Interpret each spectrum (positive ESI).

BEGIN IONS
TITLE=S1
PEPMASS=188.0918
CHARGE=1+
82.029 4
83.049 10 C5H7O+
84.045 40 C4H6NO+
86.060 22 C4H8NO+
96.044 13 C5H6NO+
98.060 6 C5H8NO+
100.039 4
100.076 6 C5H10NO+
110.060 9 C6H8NO+
111.044 24 C6H7O2+
114.055 37 C5H8NO2+
124.076 5 C7H10NO+
126.055 32 C6H8NO2+
128.071 100 C6H10NO2+
129.055 7 C6H9O3+
142.050 5 C6H8NO3+
142.086 17 C7H12NO2+
146.081 68 C6H12NO3+
152.071 7 C8H10NO2+
156.066 32 C7H10NO3+
170.081 23 C8H12NO3+
188.092 19 C8H14NO4+ (precursor)
END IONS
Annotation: The ion is C8H14NO4+. Likely class: Organooxygen compounds. Estimated probability 1.00. RT 76 s.

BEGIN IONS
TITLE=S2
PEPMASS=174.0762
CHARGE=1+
82.029 3
86.060 16 C4H8NO+
88.076 10 C4H10NO+
96.044 21 C5H6NO+
98.060 4 C5H8NO+
100.039 18 C4H6NO2+
114.055 22 C5H8NO2+
128.071 100 C6H10NO2+
132.066 77 C5H10NO3+
142.050 24 C6H8NO3+
156.066 28 C7H10NO3+
174.076 13 C7H12NO4+ (precursor)
END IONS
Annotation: Likely formula C7H11NO4 ([M+H]+, ion C7H12NO4+). Estimated probability 1.00. RT 76 s.

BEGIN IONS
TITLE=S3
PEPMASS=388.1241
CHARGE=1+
189.091 21 C12H13O2+
215.070 19 C13H11O3+
217.086 25 C13H13O3+
243.101 24 C15H15O3+
245.081 19 C14H13O4+
245.117 22 C15H17O3+
261.076 29 C14H13O5+
271.097 21
279.087 28 C14H15O6+
289.071 38 C15H13O6+
289.107 57
307.082 62 C15H15O7+
307.118 42
317.067 19 C16H13O7+
317.103 32
325.093 47 C15H17O8+
335.076 65 C16H15O8+
335.114 74
353.087 100 C16H17O9+
353.125 63
371.094 56
371.144 24
END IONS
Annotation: Likely formula C16H18O10 ([M+NH4]+, ion C16H22NO10+). Estimated probability 0.93. RT 78 s.

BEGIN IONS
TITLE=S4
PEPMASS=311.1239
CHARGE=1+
110.060 5 C6H8NO+
124.076 5 C7H10NO+
136.076 4 C8H10NO+
138.055 5 C7H8NO2+
147.081 4 C10H11O+
177.091 5 C11H13O2+
204.102 5 C12H14NO2+
208.097 4 C11H14NO3+
220.097 5 C12H14NO3+
247.108 11 C13H15N2O3+
248.091 9 C13H14NO4+
249.125 8
251.105 8
265.118 18 C13H17N2O4+
266.104 6
275.102 13 C14H15N2O4+
276.087 9 C14H14NO5+
293.113 54 C14H17N2O5+
293.152 11
294.095 15
294.139 5
311.124 100 C14H19N2O6+ (precursor)
END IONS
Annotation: Likely formula C14H18N2O6 ([M+H]+, ion C14H19N2O6+). Estimated probability 0.85. RT 79 s.

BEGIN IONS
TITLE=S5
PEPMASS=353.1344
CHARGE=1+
110.060 6 C6H8NO+
111.044 6 C6H7O2+
138.055 6 C7H8NO2+
145.101 6 C11H13+
152.071 6 C8H10NO2+
246.113 6 C14H16NO3+
271.100 6
289.116 9 C12H19NO7+•
290.104 9
291.135 11 C15H19N2O4+
293.113 8 C14H17N2O5+
307.093 8 C14H15N2O6+
307.129 18 C15H19N2O5+
308.118 11
317.112 19 C16H17N2O5+
318.099 9
335.086 12
335.124 63 C16H19N2O6+
335.161 10
336.108 21 C16H18NO7+
336.152 7
353.135 100 C16H21N2O7+ (precursor)
END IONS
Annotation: Tentative composition C16H21N2O7+. Estimated probability 0.60. RT 81 s.

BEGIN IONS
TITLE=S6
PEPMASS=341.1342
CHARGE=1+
111.044 18 C6H7O2+
124.076 11 C7H10NO+
147.081 9 C10H11O+
154.086 15 C8H12NO2+
173.097 9 C12H13O+
234.114 10 C13H16NO3+
236.093 9
259.100 11
260.094 10
262.109 10
277.119 17 C14H17N2O4+
278.102 19 C14H16NO5+
281.114 11 C13H17N2O5+
295.130 20 C14H19N2O5+
296.111 14
305.112 26
306.101 19
323.087 19
323.125 68 C15H19N2O6+
323.161 10
324.111 38
341.137 100 C15H21N2O7+ (precursor)
END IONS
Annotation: The ion is C15H21N2O7+. Estimated probability 0.99. RT 81 s.

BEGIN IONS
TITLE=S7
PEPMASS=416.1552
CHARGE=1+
81.034 39 C5H5O+
99.044 35 C5H7O2+
111.044 29 C6H7O2+
113.060 45 C6H9O2+
127.039 28 C6H7O3+
141.055 57 C7H9O3+
159.066 54 C7H11O4+
209.101 26
271.097 36 C16H15O4+
289.107 29 C16H17O5+
299.092 37 C17H15O5+
307.082 27 C15H15O7+
317.103 61 C17H17O6+
335.076 43 C16H15O8+
335.114 72 C17H19O7+
345.097 40 C18H17O7+
353.087 44 C16H17O9+
363.070 42
363.108 90 C18H19O8+
381.081 59
381.119 100 C18H21O9+
399.136 36
END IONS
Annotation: Likely formula C18H22O10 ([M+NH4]+, ion C18H26NO10+). Estimated probability 0.99. RT 81 s.

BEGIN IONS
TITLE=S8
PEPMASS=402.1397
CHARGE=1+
99.044 24 C5H7O2+
111.044 17 C6H7O2+
127.039 26 C6H7O3+
141.055 21 C7H9O3+
159.066 22 C7H11O4+
231.102 18 C14H15O3+
257.081 22 C15H13O4+
259.096 21 C15H15O4+
275.091 22 C15H15O5+
285.113 22
293.103 22 C15H17O6+
303.087 46 C16H15O6+
303.122 23
321.098 65 C16H17O7+
331.081 31 C17H15O7+
331.119 28
339.109 35
349.093 73 C17H17O8+
349.129 30
367.103 100 C17H19O9+
367.148 27
385.112 48
END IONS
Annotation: Likely formula C17H20O10 ([M+NH4]+, ion C17H24NO10+). Estimated probability 0.99. RT 84 s.

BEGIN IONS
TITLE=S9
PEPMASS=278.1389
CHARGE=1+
83.049 1 C5H7O+
95.049 1 C6H7O+
99.044 2 C5H7O2+
124.076 1 C7H10NO+
125.060 2 C7H9O2+
144.066 2 C6H10NO3+
152.071 1 C8H10NO2+
197.081 2 C10H13O4+
214.124 1 C14H16NO+
216.139 2 C14H18NO+
225.076 2
225.112 1 C12H17O4+
232.096 3 C13H14NO3+
232.133 3 C14H18NO2+
234.150 1 C14H20NO2+
243.049 1
243.086 2
250.108 2 C13H16NO4+
260.093 4
260.128 6 C15H18NO3+
260.167 1
278.140 100 C15H20NO4+ (precursor)
END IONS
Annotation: The ion is C15H20NO4+. Estimated probability 0.99. RT 84 s.

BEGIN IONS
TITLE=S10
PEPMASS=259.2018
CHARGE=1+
83.049 2
84.081 3
95.049 3
100.112 4 C6H14N+
110.060 2
112.076 99 C6H10NO+
125.060 5 C7H9O2+
130.086 6 C6H12NO2+
135.081 2
139.075 2
172.133 6 C9H18NO2+
177.091 2
189.160 3
195.115 2
199.109 2
200.128 4
241.122 3
242.104 3
259.202 100 C13H27N2O3+ (precursor)
END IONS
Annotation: The ion is C13H27N2O3+. Estimated probability 0.98. RT 88 s.

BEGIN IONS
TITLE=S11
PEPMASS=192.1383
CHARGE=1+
91.054 2
100.076 3 C5H10NO+
109.065 2
119.049 62 C8H7O+
127.039 2
146.060 2
160.087 4
174.091 2
174.127 1
192.138 100 C12H18NO+ (precursor)
END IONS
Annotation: The ion is C12H18NO+. Likely class: Benzene and substituted derivatives. Estimated probability 1.00. RT 89 s.

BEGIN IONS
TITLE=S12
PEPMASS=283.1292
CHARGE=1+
81.070 5 C6H9+
89.060 6 C4H9O2+
93.070 4 C7H9+
107.086 5 C8H11+
109.065 7 C7H9O+
110.060 6 C6H8NO+
124.076 5 C7H10NO+
126.092 12 C7H12NO+
128.071 9 C6H10NO2+
135.081 5 C9H11O+
165.103 5 C9H13N2O+
219.114 5
220.097 10 C12H14NO3+
237.087 5 C11H13N2O4+
237.125 18
238.106 7
247.108 10 C13H15N2O3+
248.092 7 C13H14NO4+
265.083 6
265.119 29 C13H17N2O4+
266.102 19 C13H16NO5+
283.130 100 C13H19N2O5+ (precursor)
END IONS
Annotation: The ion is C13H19N2O5+. Estimated probability 0.98. RT 90 s.

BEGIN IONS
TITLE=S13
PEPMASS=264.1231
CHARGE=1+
95.049 2 C6H7O+
111.045 2 C6H7O2+
112.076 2 C6H10NO+
128.071 2 C6H10NO2+
137.024 3 C7H5O3+
169.050 3 C8H9O4+
170.081 3 C8H12NO3+
179.034 2 C9H7O4+
190.086 2 C11H12NO2+
200.107 2 C13H14NO+
202.123 3 C13H16NO+
204.101 2 C12H14NO2+
211.061 2
218.118 4 C13H16NO2+
220.133 4 C13H18NO2+
229.001 2
229.071 2
246.073 2
246.112 14 C14H16NO3+
246.151 2
247.109 2
264.124 100 C14H18NO4+ (precursor)
END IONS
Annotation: The ion is C14H18NO4+. Estimated probability 0.98. RT 94 s.

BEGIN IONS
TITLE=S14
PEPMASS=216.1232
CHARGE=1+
83.049 4 C5H7O+
84.081 4 C5H10N+
94.065 4 C6H8N+
110.060 7 C6H8NO+
111.044 4 C6H7O2+
112.076 33 C6H10NO+
124.076 5 C7H10NO+
125.060 4 C7H9O2+
130.086 40 C6H12NO2+
142.086 6 C7H12NO2+
152.070 7 C8H10NO2+
154.087 5 C8H12NO2+
154.123 8 C9H16NO+
156.066 5 C7H10NO3+
156.102 4 C8H14NO2+
157.086 4 C8H13O3+
170.082 6 C8H12NO3+
172.098 5 C8H14NO3+
180.102 7 C10H14NO2+
198.076 6
198.113 12 C10H16NO3+
216.122 100 C10H18NO4+ (precursor)
END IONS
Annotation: Likely formula C10H17NO4 ([M+H]+, ion C10H18NO4+). Estimated probability 0.87. RT 95 s.

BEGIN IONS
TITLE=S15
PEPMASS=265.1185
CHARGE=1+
95.049 1 C6H7O+
110.060 2 C6H8NO+
111.044 1 C6H7O2+
174.079 3 C10H10N2O+•
175.088 3 C10H11N2O+
176.107 2 C11H14NO+
187.087 2 C11H11N2O+
188.093 2
201.103 2 C12H13N2O+
203.119 3 C12H15N2O+
219.117 4
220.097 2 C12H14NO3+
221.129 3 C12H17N2O2+
229.098 8 C13H13N2O2+
229.134 2
237.124 2 C12H17N2O3+
247.068 2
247.108 28 C13H15N2O3+
247.144 6
248.091 3
248.129 2
265.119 100 C13H17N2O4+ (precursor)
END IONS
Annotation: The ion is C13H17N2O4+. Estimated probability 0.99. RT 98 s.

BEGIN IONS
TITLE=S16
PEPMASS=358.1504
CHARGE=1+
87.044 19 C4H7O2+
203.107 17 C13H15O2+
213.091 19 C14H13O2+
231.066 19 C13H11O4+
231.102 23 C14H15O3+
259.097 37 C15H15O4+
277.072 26
277.108 45 C15H17O5+
287.092 24 C16H15O5+
294.098 20 C14H16NO6+
295.084 25
295.123 24
305.066 21
305.103 67 C16H17O6+
313.139 21
322.093 21
323.077 50
323.114 100 C16H19O7+
340.103 48
340.140 21 C16H22NO7+
341.088 44
341.126 61
END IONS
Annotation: The ion is C16H24NO8+. Estimated probability 1.00. RT 103 s.

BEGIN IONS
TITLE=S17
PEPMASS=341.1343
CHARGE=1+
111.044 13 C6H7O2+
124.076 12 C7H10NO+
153.102 18 C8H13N2O+
154.086 36 C8H12NO2+
189.090 14
217.086 12 C13H13O3+
232.098 11 C13H14NO3+
234.112 13 C13H16NO3+
259.099 11
260.092 11 C14H14NO4+
277.115 20
278.101 26
279.135 15 C14H19N2O4+
295.129 23 C14H19N2O5+
296.114 18
305.113 31 C15H17N2O5+
306.099 27
323.085 13
323.124 71 C15H19N2O6+
323.162 15
324.109 48
341.135 100 C15H21N2O7+ (precursor)
END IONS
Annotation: The ion is C15H21N2O7+. Estimated probability 1.00. RT 109 s.

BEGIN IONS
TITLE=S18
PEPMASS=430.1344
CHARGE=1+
231.101 18 C14H15O3+
257.081 22 C15H13O4+
259.097 18 C15H15O4+
285.112 29 C17H17O4+
287.092 19 C16H15O5+
303.087 28 C16H15O6+
303.123 20 C17H19O5+
313.071 19 C17H13O6+
313.108 23
321.097 22 C16H17O7+
331.081 43 C17H15O7+
331.118 54
349.092 59 C17H17O8+
349.129 40
359.076 24 C18H15O8+
359.113 39
367.103 43 C17H19O9+
377.086 67 C18H17O9+
377.125 57
395.098 100 C18H19O10+
395.137 44
413.103 55
END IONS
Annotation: Likely formula C18H20O11 ([M+NH4]+, ion C18H24NO11+). Estimated probability 0.94. RT 110 s.

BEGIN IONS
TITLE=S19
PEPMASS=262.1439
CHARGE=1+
98.060 2 C5H8NO+
123.080 4 C8H11O+
126.055 19 C6H8NO2+
126.091 3 C7H12NO+
140.071 2 C7H10NO2+
142.050 2 C6H8NO3+
152.071 5 C8H10NO2+
153.055 2 C8H9O3+
166.087 2 C9H12NO2+
167.071 2 C9H11O3+
168.066 10 C8H10NO3+
170.082 3 C8H12NO3+
184.097 4 C9H14NO3+
194.081 2 C10H12NO3+
209.081 3
212.092 6
216.102 3 C13H14NO2+
220.118 7
226.107 4
227.092 3
244.137 2
262.145 100 C15H20NO3+ (precursor)
END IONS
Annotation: The ion is C15H20NO3+. Estimated probability 0.91. RT 111 s.

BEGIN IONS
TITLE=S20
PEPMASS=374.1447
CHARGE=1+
201.091 15 C13H13O2+
205.086 16 C12H13O3+
229.086 28 C14H13O3+
231.102 22 C14H15O3+
233.081 17 C13H13O4+
247.096 30 C14H15O4+
257.082 22 C15H13O4+
275.092 46 C15H15O5+
275.128 19
293.066 19 C14H13O7+
293.102 57 C15H17O6+
303.087 33 C16H15O6+
303.123 23
311.077 20 C14H15O8+
311.114 25 C15H19O7+
321.098 79 C16H17O7+
321.134 26
339.071 45
339.108 100 C16H19O8+
339.144 19
357.077 18
357.119 45 C16H21O9+
END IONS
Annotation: The ion is C16H24NO9+. Estimated probability 1.00. RT 112 s.

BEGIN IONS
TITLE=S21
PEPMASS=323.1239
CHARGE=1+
110.060 4 C6H8NO+
122.060 6 C7H8NO+
124.076 5 C7H10NO+
216.103 5 C13H14NO2+
233.128 4 C13H17N2O2+
243.141 7
246.113 4 C14H16NO3+
259.106 8 C11H17NO6+•
260.092 4 C14H14NO4+
261.125 7
263.103 5 C13H15N2O4+
277.119 18 C14H17N2O4+
278.104 4
279.134 4 C14H19N2O4+
287.102 12 C15H15N2O4+
287.137 4
288.087 5 C15H14NO5+
305.113 38 C15H17N2O5+
305.150 17
306.099 9
306.140 6
323.124 100 C15H19N2O6+ (precursor)
END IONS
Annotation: The ion is C15H19N2O6+. Estimated probability 0.99. RT 112 s.

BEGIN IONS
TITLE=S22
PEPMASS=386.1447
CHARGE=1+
85.029 24 C4H5O2+
97.028 21 C5H5O2+
99.044 26 C5H7O2+
101.060 19 C5H9O2+
111.044 19 C6H7O2+
241.085 27 C15H13O3+
243.102 19 C15H15O3+
245.081 20 C14H13O4+
259.097 32 C15H15O4+
287.092 36 C16H15O5+
287.128 20
305.066 19 C15H13O7+
305.103 50 C16H17O6+
315.087 18 C17H15O6+
323.116 30
333.098 58 C17H17O7+
333.134 25
351.070 21
351.109 100 C17H19O8+
368.135 25 C17H22NO8+
369.120 64
386.145 20 C17H24NO9+ (precursor)
END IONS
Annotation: The ion is C17H24NO9+. Estimated probability 1.00. RT 112 s.

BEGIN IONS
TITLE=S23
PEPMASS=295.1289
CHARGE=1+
109.065 3 C7H9O+
131.086 3 C10H11+
138.092 3 C8H12NO+
188.107 3 C12H14NO+
207.115 3
231.113 4 C13H15N2O2+
232.097 6 C13H14NO3+
233.129 7 C13H17N2O2+
234.113 3 C13H16NO3+
235.111 4
249.124 9 C13H17N2O3+
250.106 6
250.143 4
251.139 6 C13H19N2O3+
259.107 7 C14H15N2O3+
260.093 3 C14H14NO4+
277.083 6
277.119 40 C14H17N2O4+
277.153 6
278.104 8
278.247 5
295.130 100 C14H19N2O5+ (precursor)
END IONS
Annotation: The ion is C14H19N2O5+. Estimated probability 1.00. RT 112 s.

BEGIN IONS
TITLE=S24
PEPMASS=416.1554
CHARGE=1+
99.044 19 C5H7O2+
111.044 24 C6H7O2+
159.066 21 C7H11O4+
217.087 20 C13H13O3+
271.097 28 C16H15O4+
289.071 20 C15H13O6+
289.107 27 C16H17O5+
299.092 30 C17H15O5+
317.066 20 C16H13O7+
317.102 53 C17H17O6+
335.076 27 C16H15O8+
335.113 59 C17H19O7+
345.097 44 C18H17O7+
345.134 20
353.085 22
353.125 24
363.070 24
363.108 82 C18H19O8+
381.081 43
381.119 100 C18H21O9+
399.092 19
399.136 31
END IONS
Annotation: Likely formula C18H22O10 ([M+NH4]+, ion C18H26NO10+). Estimated probability 0.98. RT 113 s.

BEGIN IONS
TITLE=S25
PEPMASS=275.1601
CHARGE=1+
109.065 3
112.076 5 C6H10NO+
113.060 3
139.087 100 C7H11N2O+
140.070 5 C7H10NO2+
154.086 25 C8H12NO2+
157.098 2
163.087 30 C9H11N2O+
181.097 45 C9H13N2O2+
183.113 8 C9H15N2O2+
201.124 7 C9H17N2O3+
215.139 13 C10H19N2O3+
225.123 3
233.150 23 C10H21N2O4+
257.150 5 C12H21N2O4+
275.156 9
END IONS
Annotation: The ion is C12H23N2O5+. Estimated probability 0.95. RT 114 s.

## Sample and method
Source given for the study: environmental samples
Mass spectrometer: Q Exactive
Study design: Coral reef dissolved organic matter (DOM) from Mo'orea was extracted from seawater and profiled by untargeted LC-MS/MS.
Material: seawater DOM (PPL extract)
Setting: coral reef, Mo'orea
Method: Q Exactive LC-MS/MS, PPL extract
Dataset: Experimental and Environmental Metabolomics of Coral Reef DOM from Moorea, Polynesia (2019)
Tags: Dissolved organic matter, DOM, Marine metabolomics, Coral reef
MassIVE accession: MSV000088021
